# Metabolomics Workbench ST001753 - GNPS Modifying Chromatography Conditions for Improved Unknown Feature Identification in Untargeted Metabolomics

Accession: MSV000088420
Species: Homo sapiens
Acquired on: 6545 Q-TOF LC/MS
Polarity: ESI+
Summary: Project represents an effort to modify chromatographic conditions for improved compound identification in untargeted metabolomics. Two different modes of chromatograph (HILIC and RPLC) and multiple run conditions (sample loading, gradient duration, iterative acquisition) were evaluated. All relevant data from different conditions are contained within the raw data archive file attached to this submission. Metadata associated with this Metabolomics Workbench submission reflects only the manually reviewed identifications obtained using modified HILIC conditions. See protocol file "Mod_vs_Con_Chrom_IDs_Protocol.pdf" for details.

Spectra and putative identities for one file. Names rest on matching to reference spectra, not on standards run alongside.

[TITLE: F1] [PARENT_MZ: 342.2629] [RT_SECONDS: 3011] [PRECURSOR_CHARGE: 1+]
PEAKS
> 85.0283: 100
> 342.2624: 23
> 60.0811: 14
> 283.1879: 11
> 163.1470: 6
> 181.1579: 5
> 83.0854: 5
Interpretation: Fragments are those of a acylcarnitine. Mass fits CAR 12:1, C19H35NO4, as [M+H]+.
Peak formulas, by exact mass: 60.0811 C3H10N+; 83.0854 C6H11+; 85.0283 C4H5O2+; 163.1470 C12H19+ loss of C7H17NO4; 181.1579 C12H21O+ loss of C7H15NO3; 283.1879 C16H27O4+ loss of C3H9N; 342.2624 C19H36NO4+ precursor

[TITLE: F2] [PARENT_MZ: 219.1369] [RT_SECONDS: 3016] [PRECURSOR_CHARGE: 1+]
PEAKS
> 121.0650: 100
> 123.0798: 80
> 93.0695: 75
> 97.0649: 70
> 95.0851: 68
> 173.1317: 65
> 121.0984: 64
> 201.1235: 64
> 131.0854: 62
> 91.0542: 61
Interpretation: The ion is C14H19O2+.
Peak formulas, by exact mass: 91.0542 C7H7+ loss of C7H12O2; 93.0695 C7H9+ loss of C7H10O2; 95.0851 C7H11+ loss of C7H8O2; 97.0649 C6H9O+ loss of C8H10O; 121.0650 C8H9O+ loss of C6H10O; 123.0798 C8H11O+ loss of C6H8O; 131.0854 C10H11+ loss of C4H8O2; 173.1317 C13H17+ loss of CH2O2

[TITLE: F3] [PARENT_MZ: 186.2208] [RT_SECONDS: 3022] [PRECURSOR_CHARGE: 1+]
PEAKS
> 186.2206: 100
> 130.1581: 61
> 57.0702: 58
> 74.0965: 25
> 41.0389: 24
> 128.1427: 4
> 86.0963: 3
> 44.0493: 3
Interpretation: The ion is C12H28N+.
Peak formulas, by exact mass: 41.0389 C3H5+ loss of C9H23N; 44.0493 C2H6N+ loss of C10H22; 57.0702 C4H9+ loss of C8H19N; 74.0965 C4H12N+ loss of C8H16; 86.0963 C5H12N+ loss of C7H16; 128.1427 C8H18N+ loss of C4H10; 130.1581 C8H20N+ loss of C4H8; 186.2206 C12H28N+ precursor

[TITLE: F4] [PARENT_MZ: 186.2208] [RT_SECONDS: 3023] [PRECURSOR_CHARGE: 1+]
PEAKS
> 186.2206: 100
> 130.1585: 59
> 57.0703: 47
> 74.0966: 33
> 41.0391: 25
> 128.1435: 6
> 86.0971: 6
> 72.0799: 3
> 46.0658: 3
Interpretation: The ion is C12H28N+.
Peak formulas, by exact mass: 41.0391 C3H5+ loss of C9H23N; 46.0658 C2H8N+ loss of C10H20; 57.0703 C4H9+ loss of C8H19N; 72.0799 C4H10N+ loss of C8H18; 74.0966 C4H12N+ loss of C8H16; 86.0971 C5H12N+ loss of C7H16; 128.1435 C8H18N+ loss of C4H10; 130.1585 C8H20N+ loss of C4H8; 186.2206 C12H28N+ precursor

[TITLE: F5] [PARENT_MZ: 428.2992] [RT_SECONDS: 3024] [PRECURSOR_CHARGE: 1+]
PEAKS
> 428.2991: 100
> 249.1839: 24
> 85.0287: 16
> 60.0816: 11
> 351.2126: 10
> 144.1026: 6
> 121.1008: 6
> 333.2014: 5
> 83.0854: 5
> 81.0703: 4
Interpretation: acylcarnitine; CAR 16:2;O2; C23H41NO6; [M+H]+.
Peak formulas, by exact mass: 60.0816 C3H10N+; 81.0703 C6H9+; 83.0854 C6H11+; 85.0287 C4H5O2+; 121.1008 C9H13+; 144.1026 C7H14NO2+; 249.1839 C16H25O2+ loss of C7H17NO4; 351.2126 C20H31O5+ loss of C3H11NO; 428.2991 C23H42NO6+ precursor

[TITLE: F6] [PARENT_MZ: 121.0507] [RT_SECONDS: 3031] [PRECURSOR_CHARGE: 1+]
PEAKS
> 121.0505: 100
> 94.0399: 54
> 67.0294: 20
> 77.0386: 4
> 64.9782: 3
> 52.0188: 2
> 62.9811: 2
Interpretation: Purine, C5H4N4, [M+H]+, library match (level 2). SMILES c1ncc2nc[nH]c2n1.
Peak formulas, by exact mass: 52.0188 C3H2N+ loss of C2H3N3; 67.0294 C3H3N2+ loss of C2H2N2; 94.0399 C4H4N3+ loss of HCN; 121.0505 C5H5N4+ precursor

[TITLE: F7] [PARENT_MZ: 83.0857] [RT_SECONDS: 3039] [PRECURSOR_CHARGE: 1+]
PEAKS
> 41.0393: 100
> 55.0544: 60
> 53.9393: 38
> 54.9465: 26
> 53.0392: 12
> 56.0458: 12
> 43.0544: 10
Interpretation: The ion is C6H11+.
Peak formulas, by exact mass: 41.0393 C3H5+ loss of C3H6; 43.0544 C3H7+ loss of C3H4; 53.0392 C4H5+ loss of C2H6; 55.0544 C4H7+ loss of C2H4

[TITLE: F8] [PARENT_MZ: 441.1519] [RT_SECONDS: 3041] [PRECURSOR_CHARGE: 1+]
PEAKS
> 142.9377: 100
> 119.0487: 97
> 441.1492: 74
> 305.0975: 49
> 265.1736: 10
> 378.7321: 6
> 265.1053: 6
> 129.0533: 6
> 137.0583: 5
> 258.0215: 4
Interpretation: No confident match or formula.

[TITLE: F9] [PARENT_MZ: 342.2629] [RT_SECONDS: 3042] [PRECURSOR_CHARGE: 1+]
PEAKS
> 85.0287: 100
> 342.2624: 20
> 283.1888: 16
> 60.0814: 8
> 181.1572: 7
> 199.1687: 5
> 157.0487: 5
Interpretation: Level 3: CAR 12:1 | C19H35NO4 | [M+H]+.
Peak formulas, by exact mass: 60.0814 C3H10N+; 85.0287 C4H5O2+; 157.0487 C7H9O4+ loss of C12H27N; 181.1572 C12H21O+ loss of C7H15NO3; 199.1687 C12H23O2+ loss of C7H13NO2; 283.1888 C16H27O4+ loss of C3H9N; 342.2624 C19H36NO4+ precursor

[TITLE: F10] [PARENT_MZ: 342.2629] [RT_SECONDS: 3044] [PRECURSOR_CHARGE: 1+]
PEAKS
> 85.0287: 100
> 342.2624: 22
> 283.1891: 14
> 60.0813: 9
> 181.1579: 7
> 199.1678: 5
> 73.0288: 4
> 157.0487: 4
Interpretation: CAR 12:1, C19H35NO4, [M+H]+; acylcarnitine by its class-specific fragments.
Peak formulas, by exact mass: 60.0813 C3H10N+; 73.0288 C3H5O2+; 85.0287 C4H5O2+; 157.0487 C7H9O4+ loss of C12H27N; 181.1579 C12H21O+ loss of C7H15NO3; 199.1678 C12H23O2+ loss of C7H13NO2; 283.1891 C16H27O4+ loss of C3H9N; 342.2624 C19H36NO4+ precursor

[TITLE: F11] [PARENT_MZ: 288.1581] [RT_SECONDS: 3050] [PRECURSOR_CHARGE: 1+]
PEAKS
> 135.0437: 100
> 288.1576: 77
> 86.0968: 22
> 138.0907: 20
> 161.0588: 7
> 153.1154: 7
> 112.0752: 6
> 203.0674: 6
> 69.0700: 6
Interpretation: Piperanine, C17H21NO3, [M+H]+, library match (level 2). SMILES O=C(C=CCCc1ccc2c(c1)OCO2)N1CCCCC1.
Peak formulas, by exact mass: 69.0700 C5H9+; 86.0968 C5H12N+; 112.0752 C6H10NO+ loss of C11H12O2; 135.0437 C8H7O2+ methylenedioxybenzyl or methoxybenzoyl; 138.0907 C8H12NO+ loss of C9H10O2; 161.0588 C10H9O2+ loss of C7H13NO; 288.1576 C17H22NO3+ precursor

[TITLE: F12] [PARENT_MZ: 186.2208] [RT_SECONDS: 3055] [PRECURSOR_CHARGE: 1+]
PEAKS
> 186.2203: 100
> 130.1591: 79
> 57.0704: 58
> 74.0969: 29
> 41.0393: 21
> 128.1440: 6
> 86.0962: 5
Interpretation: The ion is C12H28N+.
Peak formulas, by exact mass: 41.0393 C3H5+ loss of C9H23N; 57.0704 C4H9+ loss of C8H19N; 74.0969 C4H12N+ loss of C8H16; 86.0962 C5H12N+ loss of C7H16; 128.1440 C8H18N+ loss of C4H10; 130.1591 C8H20N+ loss of C4H8; 186.2203 C12H28N+ precursor

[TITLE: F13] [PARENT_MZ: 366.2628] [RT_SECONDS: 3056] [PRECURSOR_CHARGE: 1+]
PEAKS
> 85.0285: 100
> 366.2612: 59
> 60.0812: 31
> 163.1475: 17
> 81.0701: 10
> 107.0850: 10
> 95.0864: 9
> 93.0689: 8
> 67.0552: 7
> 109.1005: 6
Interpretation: Level 3: CAR 14:3 | C21H35NO4 | [M+H]+.
Peak formulas, by exact mass: 60.0812 C3H10N+; 67.0552 C5H7+; 81.0701 C6H9+; 85.0285 C4H5O2+; 93.0689 C7H9+; 95.0864 C7H11+; 107.0850 C8H11+; 109.1005 C8H13+; 163.1475 C12H19+; 366.2612 C21H36NO4+ precursor

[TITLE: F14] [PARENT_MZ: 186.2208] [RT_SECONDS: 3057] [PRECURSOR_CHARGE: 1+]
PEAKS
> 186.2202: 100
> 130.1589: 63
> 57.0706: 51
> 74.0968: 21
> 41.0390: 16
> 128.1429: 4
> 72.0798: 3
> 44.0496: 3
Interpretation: The ion is C12H28N+.
Peak formulas, by exact mass: 41.0390 C3H5+ loss of C9H23N; 44.0496 C2H6N+ loss of C10H22; 57.0706 C4H9+ loss of C8H19N; 72.0798 C4H10N+ loss of C8H18; 74.0968 C4H12N+ loss of C8H16; 128.1429 C8H18N+ loss of C4H10; 130.1589 C8H20N+ loss of C4H8; 186.2202 C12H28N+ precursor

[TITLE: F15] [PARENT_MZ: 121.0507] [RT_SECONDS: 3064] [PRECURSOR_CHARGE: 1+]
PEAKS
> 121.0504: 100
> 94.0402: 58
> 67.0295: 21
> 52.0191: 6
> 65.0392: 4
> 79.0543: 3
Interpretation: C5H4N4, seen as [M+H]+. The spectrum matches Purine, c1ncc2nc[nH]c2n1 (MSI level 2).
Peak formulas, by exact mass: 52.0191 C3H2N+ loss of C2H3N3; 67.0295 C3H3N2+ loss of C2H2N2; 94.0402 C4H4N3+ loss of HCN; 121.0504 C5H5N4+ precursor

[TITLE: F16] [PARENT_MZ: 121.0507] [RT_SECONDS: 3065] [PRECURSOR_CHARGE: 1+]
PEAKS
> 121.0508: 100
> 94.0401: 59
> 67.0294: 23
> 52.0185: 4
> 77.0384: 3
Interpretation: [M+H]+, C5H4N4, c1ncc2nc[nH]c2n1, Purine [level 2].
Peak formulas, by exact mass: 52.0185 C3H2N+ loss of C2H3N3; 67.0294 C3H3N2+ loss of C2H2N2; 94.0401 C4H4N3+ loss of HCN; 121.0508 C5H5N4+ precursor

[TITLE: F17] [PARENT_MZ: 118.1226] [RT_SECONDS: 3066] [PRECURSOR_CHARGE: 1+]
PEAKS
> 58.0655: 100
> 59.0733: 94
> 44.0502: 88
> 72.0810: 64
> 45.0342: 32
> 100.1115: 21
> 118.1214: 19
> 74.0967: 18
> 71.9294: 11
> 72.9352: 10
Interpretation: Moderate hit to N,N-Diethylethanolamine, CCN(CC)CCO; C6H15NO as [M+H]+. The formula is firmer than the structure.
Peak formulas, by exact mass: 44.0502 C2H6N+ loss of C4H10O; 45.0342 C2H5O+ loss of C4H11N; 58.0655 C3H8N+ loss of C3H8O; 72.0810 C4H10N+ loss of C2H6O; 74.0967 C4H12N+ loss of C2H4O; 100.1115 C6H14N+ loss of H2O; 118.1214 C6H16NO+ precursor

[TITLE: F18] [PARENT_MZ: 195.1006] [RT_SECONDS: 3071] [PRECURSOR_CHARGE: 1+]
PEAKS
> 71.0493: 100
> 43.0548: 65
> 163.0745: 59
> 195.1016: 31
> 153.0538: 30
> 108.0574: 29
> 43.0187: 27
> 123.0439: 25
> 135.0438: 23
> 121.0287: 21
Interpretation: The ion is C11H15O3+.
Peak formulas, by exact mass: 43.0187 C2H3O+ loss of C9H12O2; 43.0548 C3H7+ loss of C8H8O3; 71.0493 C4H7O+ loss of C7H8O2; 121.0287 C7H5O2+ loss of C4H10O; 123.0439 C7H7O2+ loss of C4H8O; 135.0438 C8H7O2+ loss of C3H8O; 153.0538 C8H9O3+ loss of C3H6; 163.0745 C10H11O2+ loss of CH4O; 195.1016 C11H15O3+ precursor

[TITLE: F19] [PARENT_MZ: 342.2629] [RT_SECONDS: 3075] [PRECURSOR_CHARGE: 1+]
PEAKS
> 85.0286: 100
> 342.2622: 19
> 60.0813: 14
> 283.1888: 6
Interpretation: Lipid: CAR 12:1 (C19H35NO4, [M+H]+).
Peak formulas, by exact mass: 60.0813 C3H10N+; 85.0286 C4H5O2+; 283.1888 C16H27O4+ loss of C3H9N; 342.2622 C19H36NO4+ precursor

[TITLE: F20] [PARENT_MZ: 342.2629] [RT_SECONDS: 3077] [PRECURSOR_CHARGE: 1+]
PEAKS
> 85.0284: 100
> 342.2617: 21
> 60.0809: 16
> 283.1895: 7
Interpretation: CAR 12:1, C19H35NO4, [M+H]+; acylcarnitine by its class-specific fragments. Double-bond position and branching are not determined.
Peak formulas, by exact mass: 60.0809 C3H10N+; 85.0284 C4H5O2+; 283.1895 C16H27O4+ loss of C3H9N; 342.2617 C19H36NO4+ precursor
